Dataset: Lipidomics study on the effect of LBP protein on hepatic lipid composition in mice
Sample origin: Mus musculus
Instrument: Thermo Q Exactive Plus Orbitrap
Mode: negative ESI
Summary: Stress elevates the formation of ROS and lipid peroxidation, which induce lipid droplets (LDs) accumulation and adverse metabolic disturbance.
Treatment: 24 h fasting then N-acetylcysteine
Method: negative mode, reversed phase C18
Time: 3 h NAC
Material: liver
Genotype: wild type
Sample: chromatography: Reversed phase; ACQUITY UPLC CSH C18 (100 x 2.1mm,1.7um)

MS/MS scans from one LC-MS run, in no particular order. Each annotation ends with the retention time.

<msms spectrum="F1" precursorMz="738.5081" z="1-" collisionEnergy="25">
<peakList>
  <peak x="93.952" intensity="7"/>
  <peak x="110.929" intensity="9"/>
  <peak x="255.233" intensity="36" annotation="C16H31O2-"/>
  <peak x="279.232" intensity="42"/>
  <peak x="280.237" intensity="11"/>
  <peak x="281.248" intensity="13" annotation="C18H33O2-"/>
  <peak x="294.791" intensity="8"/>
  <peak x="301.229" intensity="28"/>
  <peak x="303.233" intensity="100" annotation="C20H31O2-"/>
  <peak x="307.262" intensity="16"/>
  <peak x="738.506" intensity="28" annotation="precursor"/>
</peakList>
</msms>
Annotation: C41H73NO8P-; most likely C41H74NO8P as [M-H]-. No structure assigned. Confidence 0.95. tR 1029 s.

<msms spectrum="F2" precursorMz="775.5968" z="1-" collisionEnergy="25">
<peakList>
  <peak x="161.204" intensity="10"/>
  <peak x="168.043" intensity="12" annotation="C4H11NO4P-"/>
  <peak x="232.243" intensity="9"/>
  <peak x="301.217" intensity="37" annotation="C20H29O2-"/>
  <peak x="715.575" intensity="100" annotation="C40H80N2O6P- (C2H4O2 lost)"/>
</peakList>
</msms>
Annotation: sphingomyelin; SM 36:1;O2; C41H83N2O6P; [M+HCOO]-. tR 1258 s.

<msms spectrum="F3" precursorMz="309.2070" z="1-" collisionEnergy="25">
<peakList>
  <peak x="174.954" intensity="32"/>
  <peak x="181.159" intensity="29" annotation="C12H21O-"/>
  <peak x="291.196" intensity="58" annotation="C18H27O3- (H2O lost)"/>
  <peak x="303.875" intensity="29"/>
  <peak x="309.208" intensity="100" annotation="precursor"/>
</peakList>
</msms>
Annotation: Composition C18H29O4-; not identified further. Confidence 0.94. tR 1432 s.

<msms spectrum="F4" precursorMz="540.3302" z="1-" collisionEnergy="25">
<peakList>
  <peak x="83.024" intensity="42"/>
  <peak x="131.924" intensity="36"/>
  <peak x="152.848" intensity="40"/>
  <peak x="255.232" intensity="100" annotation="C16H31O2-"/>
  <peak x="309.826" intensity="53"/>
  <peak x="352.065" intensity="41"/>
  <peak x="480.308" intensity="88" annotation="C23H47NO7P- (C2H4O2 lost)"/>
</peakList>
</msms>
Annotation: LPC 16:0, C24H50NO7P, [M+HCOO]-; lysophosphatidylcholine by its class-specific fragments. tR 1315 s.

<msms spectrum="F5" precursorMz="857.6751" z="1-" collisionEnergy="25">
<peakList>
  <peak x="79.091" intensity="4"/>
  <peak x="110.912" intensity="4"/>
  <peak x="168.042" intensity="10" annotation="C4H11NO4P-"/>
  <peak x="301.214" intensity="17"/>
  <peak x="797.656" intensity="100" annotation="C46H90N2O6P- (C2H4O2 lost)"/>
</peakList>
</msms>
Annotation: [M+HCOO]- of SM 42:2;O2, C47H93N2O6P (rule-based lipid annotation). tR 1025 s.

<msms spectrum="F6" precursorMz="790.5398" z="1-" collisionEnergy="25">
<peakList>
  <peak x="76.033" intensity="10"/>
  <peak x="92.882" intensity="9"/>
  <peak x="168.078" intensity="12" annotation="C9H12O3-•"/>
  <peak x="283.269" intensity="57"/>
  <peak x="301.222" intensity="37"/>
  <peak x="327.233" intensity="100" annotation="C22H31O2-"/>
  <peak x="345.209" intensity="12" annotation="C24H27NO-•"/>
  <peak x="381.379" intensity="10"/>
  <peak x="434.747" intensity="11"/>
  <peak x="480.309" intensity="20" annotation="C23H47NO7P-"/>
  <peak x="610.140" intensity="11"/>
  <peak x="790.541" intensity="49" annotation="precursor"/>
</peakList>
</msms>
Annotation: C45H77NO8P-; most likely C45H78NO8P as [M-H]-. No structure assigned. Likely class: Glycerophospholipids. Confidence 0.96. tR 1191 s.

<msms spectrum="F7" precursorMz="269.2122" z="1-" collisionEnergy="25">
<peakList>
  <peak x="225.222" intensity="5" annotation="C15H29O- (CO2 lost)"/>
  <peak x="251.199" intensity="3"/>
  <peak x="269.212" intensity="100" annotation="precursor"/>
</peakList>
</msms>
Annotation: Composition C16H29O3-; not identified further. Confidence 0.98. tR 1110 s.

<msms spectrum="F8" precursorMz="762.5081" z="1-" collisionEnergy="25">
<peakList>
  <peak x="168.045" intensity="7" annotation="C11H6NO-"/>
  <peak x="255.233" intensity="79" annotation="C16H31O2-"/>
  <peak x="283.242" intensity="41" annotation="C21H31-"/>
  <peak x="301.202" intensity="12" annotation="C16H29O5-"/>
  <peak x="301.243" intensity="12"/>
  <peak x="327.233" intensity="100" annotation="C22H31O2-"/>
  <peak x="394.980" intensity="7"/>
  <peak x="452.279" intensity="16" annotation="C21H43NO7P-"/>
  <peak x="762.508" intensity="44" annotation="precursor"/>
</peakList>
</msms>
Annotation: C43H73NO8P-; most likely C43H74NO8P as [M-H]-. No structure assigned. Confidence 1.00. tR 1059 s.
